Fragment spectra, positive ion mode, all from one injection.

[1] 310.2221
'83.0861': 77 C6H11+
'85.0653': 157 C5H9O+
'87.0446': 298 C4H7O2+
'89.0602': 192 C4H9O2+
'103.0757': 999 C5H11O2+
'104.0790': 67
'114.0915': 81
'123.0917': 65
'129.0910': 204 C7H13O2+ (C7H19NO4 lost)
'133.0859': 135 C6H13O3+ (C8H19NO3 lost)
'147.1015': 377 C7H15O3+ (C7H17NO3 lost)
'149.0708': 151
'173.1172': 82
'177.0683': 94
'193.0612': 82
'193.1000': 136
'210.0871': 213
'211.1075': 212
What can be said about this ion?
The ion is C14H32NO6+. (p = 0.98). tR 3.0 min.

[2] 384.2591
'87.0445': 193 C4H7O2+
'89.0602': 999 C4H9O2+
'90.0634': 48
'131.0703': 73 C6H11O3+
'133.0859': 850 C6H13O3+
'134.0892': 64
'175.0971': 43 C8H15O4+
'177.1120': 189 C8H17O4+
'193.0968': 48
'195.1224': 68 C8H19O5+ (C9H19NO3 lost)
'219.0761': 152
'221.1380': 55 C10H21O5+ (C7H17NO3 lost)
'237.0865': 105
'309.1903': 28
'327.2008': 101 C14H31O8+ (C3H7N lost)
'367.2324': 33
'369.1650': 43
'384.2589': 69 precursor
Which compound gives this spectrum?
Likely formula C17H34O8 ([M+NH4]+, ion C17H38NO8+). Class: Organooxygen compounds. (p = 0.92). tR 3.1 min.
Structure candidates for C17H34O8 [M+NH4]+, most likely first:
C=C(C)OCCOCCOCCOCCOCCOCCOCCO (20%)
CC1(C)OCCOCCOCCOCCOCCOCCOCCO1 (in silico) (15%)
something else (65%)

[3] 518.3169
'87.0455': 38
'89.0602': 330 C4H9O2+
'103.0757': 999 C5H11O2+
'104.0790': 55
'117.0548': 53 C5H9O3+
'117.0925': 31
'123.0918': 109
'133.0859': 238 C6H13O3+
'147.0491': 49
'147.1015': 405 C7H15O3+
'149.0709': 58
'161.0831': 30
'177.1144': 67 C8H17O4+
'205.1070': 106 C9H17O5+
'297.1397': 29
'445.2058': 29
'473.2932': 50 C21H45O11+ (CH3NO lost)
'518.3156': 132 precursor
Which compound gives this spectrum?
Likely formula C22H44O12 ([M+NH4]+, ion C22H48NO12+). Class: Carboxylic acids and derivatives. (p = 0.94). tR 3.0 min.
Structure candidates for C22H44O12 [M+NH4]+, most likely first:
COCCOCCOCCOCCOCCOCCOCCOCCOCCOCCC(=O)O (22%)
COCCOCCOCCOCCOCCOCCOCCOCCOCCOCCOC=O (in silico) (12%)
COCCOCCOCCOCCOCCOCCOCCOCCOCCOCC(=O)OC (5%)
something else (61%)

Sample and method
Organism: Homo sapiens
Acquired on: Q Exactive
Study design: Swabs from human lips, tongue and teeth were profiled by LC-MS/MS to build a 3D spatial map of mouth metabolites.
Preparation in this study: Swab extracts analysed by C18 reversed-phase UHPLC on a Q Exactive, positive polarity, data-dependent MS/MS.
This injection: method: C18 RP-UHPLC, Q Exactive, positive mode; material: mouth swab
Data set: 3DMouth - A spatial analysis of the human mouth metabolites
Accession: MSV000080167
